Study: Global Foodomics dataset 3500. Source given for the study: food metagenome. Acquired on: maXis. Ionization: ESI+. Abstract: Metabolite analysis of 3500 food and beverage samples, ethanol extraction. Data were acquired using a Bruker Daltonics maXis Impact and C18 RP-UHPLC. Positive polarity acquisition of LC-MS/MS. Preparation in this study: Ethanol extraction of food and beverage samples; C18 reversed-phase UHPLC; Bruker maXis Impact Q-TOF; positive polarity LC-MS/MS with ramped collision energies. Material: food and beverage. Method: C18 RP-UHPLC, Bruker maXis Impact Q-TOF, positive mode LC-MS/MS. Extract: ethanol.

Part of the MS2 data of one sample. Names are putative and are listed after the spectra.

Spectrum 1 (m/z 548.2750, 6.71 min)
major, > 30 % | 120.966; 164.007 [C2H8NNaO4P+]; 184.072; 385.274 [C25H37O3+ (loss of C2H7NNaO4P)]; 407.256; 503.187; 505.233 [C25H39NaO7P+ (loss of C2H5N)]; 506.234
moderate, 10–30 % | 185.071; 195.003 [C3H9NaO6P+]; 367.195; 386.278; 408.259; 504.192; 521.197; 548.272 [precursor]
minor, ≤ 10 % | 93.069 [C7H9+]; 117.068; 119.084; 121.098; 131.085 [C10H11+]; 138.976; 145.997 [C2H6NNaO3P+]; 368.192; 387.281; 425.265; 507.238; 522.195
Spectrum 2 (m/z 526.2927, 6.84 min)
major, > 30 % | 385.273 [C25H37O3+ (loss of C2H8NO4P)]; 387.289 [C25H39O3+ (loss of C2H6NO4P)]
moderate, 10–30 % | 386.275; 388.293
minor, ≤ 10 % | 81.069 [C6H9+]; 91.054 [C7H7+]; 93.070 [C7H9+]; 95.049; 95.085 [C7H11+]; 105.068; 107.086 [C8H11+]; 117.070; 119.085 [C9H11+]; 121.100 [C9H13+]; 131.085 [C10H11+]; 133.100 [C10H13+]; 135.077; 135.117; 145.098; 147.117 [C11H15+]; 155.085; 161.136; 184.072; 216.062; 354.277; 356.293
Spectrum 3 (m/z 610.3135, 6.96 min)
major, > 30 % | 184.073; 469.295 [C29H41O5+ (loss of C2H8NO4P)]; 470.299
moderate, 10–30 % | 471.304
minor, ≤ 10 % | 85.028 [C4H5O2+]; 93.070; 107.087; 119.086 [C9H11+]; 131.086 [C10H11+]; 133.099; 185.077; 313.275; 354.279 [C24H36NO+]; 435.312; 436.318; 608.347
Spectrum 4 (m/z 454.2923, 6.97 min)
major, > 30 % | 313.273 [C19H37O3+ (loss of C2H8NO4P)]
moderate, 10–30 % | 282.280; 314.277
minor, ≤ 10 % | 85.100; 95.085; 155.010 [C3H8O5P+]; 173.021; 184.073; 216.059; 239.239; 283.284; 315.281
Spectrum 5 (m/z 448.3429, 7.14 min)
major, > 30 % | 85.028 [C4H5O2+]; 448.342 [precursor]
moderate, 10–30 % | 144.100
minor, ≤ 10 % | 91.055 [C7H7+]; 93.071; 95.085 [C7H11+]; 105.070 [C8H9+]; 119.086 [C9H11+]; 121.104; 131.088; 133.097; 135.116 [C10H15+]; 136.121; 145.105; 147.115; 157.047; 157.098; 161.133; 171.116 [C13H15+]; 177.165; 184.074; 389.269 [C24H37O4+ (loss of C3H9N)]
Spectrum 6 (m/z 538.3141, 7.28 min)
major, > 30 % | 184.073; 397.294 [C23H41O5+ (loss of C2H8NO4P)]
moderate, 10–30 % | 85.026; 398.299
minor, ≤ 10 % | 85.103; 159.062; 282.280; 313.276; 365.266 [C22H37O4+ (loss of C3H12NO5P)]; 399.301
Spectrum 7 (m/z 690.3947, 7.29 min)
major, > 30 % | 184.073; 507.329; 631.322 [C29H53NaO11P+ (loss of C3H9N)]
moderate, 10–30 % | 632.324; 690.394 [precursor]
minor, ≤ 10 % | 86.097; 185.074; 313.273 [C19H37O3+]; 508.333; 509.336; 633.326; 688.421
Spectrum 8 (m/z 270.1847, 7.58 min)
major, > 30 % | 214.158 [C15H20N+ (loss of C3H4O)]
moderate, 10–30 % | 144.080 [C10H10N+ (loss of C8H14O)]; 156.079; 172.112 [C12H14N+ (loss of C6H10O)]; 186.127 [C13H16N+ (loss of C5H8O)]; 212.143 [C15H18N+ (loss of C3H6O)]; 215.161
minor, ≤ 10 % | 173.114; 182.096 [C13H12N+ (loss of C5H12O)]; 184.112 [C13H14N+ (loss of C5H10O)]
Spectrum 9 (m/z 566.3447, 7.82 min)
major, > 30 % | 425.326 [C25H45O5+ (loss of C2H8NO4P)]; 426.329
moderate, 10–30 % | 85.028 [C4H5O2+]; 184.073; 341.306 [C24H39N+•]
minor, ≤ 10 % | 85.100; 113.130; 137.133; 159.064 [C7H11O4+]; 267.270; 310.310 [C20H40NO+]; 342.308; 427.333
Spectrum 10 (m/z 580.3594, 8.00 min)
major, > 30 % | 439.342 [C26H47O5+ (loss of C2H8NO4P)]; 440.343
moderate, 10–30 % | 184.075; 341.303 [C21H41O3+]
minor, ≤ 10 % | 267.267 [C18H35O+]; 441.362
Spectrum 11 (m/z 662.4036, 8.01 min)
major, > 30 % | 184.073; 503.372 [C31H51O5+ (loss of C2H10NO5P)]; 521.383 [C31H53O6+ (loss of C2H8NO4P)]; 522.388
moderate, 10–30 % | 135.079; 163.076; 237.112 [C13H17O4+]; 341.306 [C24H39N+•]; 504.381 [C27H55NO5P+ (loss of C6H6O5)]; 622.026
minor, ≤ 10 % | 86.095; 91.054 [C7H7+]; 107.086 [C8H11+]; 124.999 [C2H6O4P+]; 185.077; 219.103; 267.271; 310.309 [C20H40NO+]; 369.302; 477.356 [C29H49O5+ (loss of C4H12NO5P)]; 478.367 [C32H48NO2+ (loss of CH13O8P)]; 523.391; 644.396; 660.428; 662.412
Spectrum 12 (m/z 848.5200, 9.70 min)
major, > 30 % | 146.981 [C2H5NaO4P+]; 184.073; 665.453; 666.458; 789.446 [C45H67NaO8P+ (loss of C3H9N)]; 790.450 [C45H68NaO8P+•]; 848.520 [precursor]
moderate, 10–30 % | 643.470; 667.463
minor, ≤ 10 % | 86.097 [C5H12N+]; 119.085; 125.000; 164.991; 185.076; 359.258; 487.221; 644.483; 663.489; 665.354; 668.464; 791.454; 830.573; 846.565
Spectrum 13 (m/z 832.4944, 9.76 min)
major, > 30 % | 184.073; 691.469; 832.495 [precursor]
moderate, 10–30 % | 164.008 [C2H8NNaO4P+]; 649.459; 669.489 [C45H65O4+ (loss of C2H7NNaO4P)]; 692.474; 773.452; 774.455; 789.447 [C45H67NaO8P+ (loss of C2H5N)]; 790.447
minor, ≤ 10 % | 86.096; 120.965; 145.998; 146.981 [C2H5NaO4P+]; 185.075; 186.078; 385.274; 461.206; 487.221; 627.477; 650.465; 670.493; 693.477; 709.481; 775.456; 791.459; 830.569
Spectrum 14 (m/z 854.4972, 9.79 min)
major, > 30 % | 184.073; 669.488; 670.491 [C41H69NO4P+ (loss of C7H4O6)]
moderate, 10–30 % | 385.273 [C25H37O3+]; 671.497
minor, ≤ 10 % | 91.053; 105.069; 117.070; 119.085; 121.100; 131.085 [C10H11+]; 133.099; 145.100 [C11H13+]; 147.117; 159.116 [C12H15+]; 161.132; 185.076; 201.163 [C15H21+]; 267.210; 359.260; 372.252; 386.278; 398.270
Spectrum 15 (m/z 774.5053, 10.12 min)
major, > 30 % | 184.073; 591.436
moderate, 10–30 % | 146.981 [C2H5NaO4P+]; 592.444; 715.431 [C39H65NaO8P+ (loss of C3H9N)]; 774.504 [precursor]
minor, ≤ 10 % | 86.094; 121.101; 185.077; 385.274; 386.276 [C19H42NNaO3P+]; 569.453; 570.458; 593.448; 631.509; 632.521; 633.487; 716.436
Spectrum 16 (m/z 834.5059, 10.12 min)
major, > 30 % | 184.073; 697.519
moderate, 10–30 % | 693.486; 695.503 [C43H70NO4P+•]; 698.523
minor, ≤ 10 % | 119.084; 131.085; 133.101; 145.101; 164.009 [C2H8NNaO4P+]; 185.076; 201.163; 354.279; 385.275; 387.288; 694.489; 696.505; 699.526; 791.461 [C45H69NaO8P+ (loss of C2H5N)]; 832.552; 834.503 [precursor]
Spectrum 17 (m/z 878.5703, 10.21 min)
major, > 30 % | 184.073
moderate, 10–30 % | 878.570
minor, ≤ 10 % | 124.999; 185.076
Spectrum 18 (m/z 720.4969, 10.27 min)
major, > 30 % | 385.274 [C25H37O3+]
moderate, 10–30 % | 251.237 [C17H31O+]; 336.231 [C23H30NO+]; 386.277
minor, ≤ 10 % | 93.069; 95.084; 105.069; 107.085; 117.070; 119.085; 121.100; 131.084; 133.101; 135.116; 145.099; 184.073; 238.253; 252.241; 337.230; 354.279; 387.280; 410.268; 579.477 [C39H63O3+ (loss of C2H8NO4P)]; 580.481
Spectrum 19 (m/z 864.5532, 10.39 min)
major, > 30 % | 184.073; 723.535 [C49H71O4+ (loss of C2H8NO4P)]; 724.539 [C45H75NO4P+ (loss of C6H4O4)]
moderate, 10–30 % | 720.508 [C45H71NO4P+ (loss of C6H8O4)]; 725.541; 861.524
minor, ≤ 10 % | 91.054; 117.069; 120.965; 131.085 [C10H11+]; 145.099; 164.008; 185.076; 196.072 [C6H15NO4P+]; 354.279 [C24H36NO+]; 385.274 [C25H37O3+]; 386.277; 413.306; 697.511; 698.520; 719.501; 721.510; 817.477; 818.477; 819.490; 860.525; 862.536; 864.554 [precursor]
Spectrum 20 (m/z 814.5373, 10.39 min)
major, > 30 % | 184.073; 673.520 [C45H69O4+ (loss of C2H8NO4P)]
moderate, 10–30 % | 674.524 [C41H73NO4P+ (loss of C6H4O4)]
minor, ≤ 10 % | 121.101; 131.084; 185.074; 385.274; 387.292; 389.306; 671.506; 675.526; 812.564

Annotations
1 (548.2750): Composition C27H44NNaO7P+; not identified further.
2 (526.2927): Composition C27H45NO7P+; not identified further. Likely class: Glycerophospholipids.
3 (610.3135): Composition C31H49NO9P+; not identified further. Likely class: Glycerophospholipids.
4 (454.2923): Composition C21H45NO7P+; not identified further. Likely class: Glycerophospholipids. Estimated probability 1.00.
5 (448.3429): Lipid: CAR 20:4 (C27H45NO4, [M+H]+).
6 (538.3141): Composition C25H49NO9P+; not identified further. Estimated probability 0.99.
7 (690.3947): Composition C32H62NNaO11P+; not identified further.
8 (270.1847): Ion C18H24NO+, likely [M+H]+ of C18H23NO; structure open. Estimated probability 0.90.
9 (566.3447): Composition C27H53NO9P+; not identified further. Likely class: Glycerophospholipids.
10 (580.3594): Composition C28H55NO9P+; not identified further. Likely class: Glycerophospholipids. Estimated probability 0.98.
11 (662.4036): Composition C33H61NO10P+; not identified further. Estimated probability 0.99.
12 (848.5200): Composition C48H76NNaO8P+; not identified further. Estimated probability 0.93.
13 (832.4944): Composition C47H72NNaO8P+; not identified further. Likely class: Glycerophospholipids. Estimated probability 0.94.
14 (854.4972): phosphatidylserine; PS 42:11; C48H72NO10P; [M+H]+.
15 (774.5053): Composition C42H74NNaO8P+; not identified further.
16 (834.5059): Composition C47H74NNaO8P+; not identified further. Likely class: Glycerophospholipids. Another ion of the same compound would help confirm this.
17 (878.5703): Level 3: PC 44:12 | C52H80NO8P | [M+H]+.
18 (720.4969): [M+H]+ of PE O-36:7, C41H70NO7P.
19 (864.5532): Composition C51H79NO8P+; not identified further. Likely class: Glycerophospholipids. Estimated probability 0.92.
20 (814.5373): Composition C47H77NO8P+; not identified further. Estimated probability 0.99.
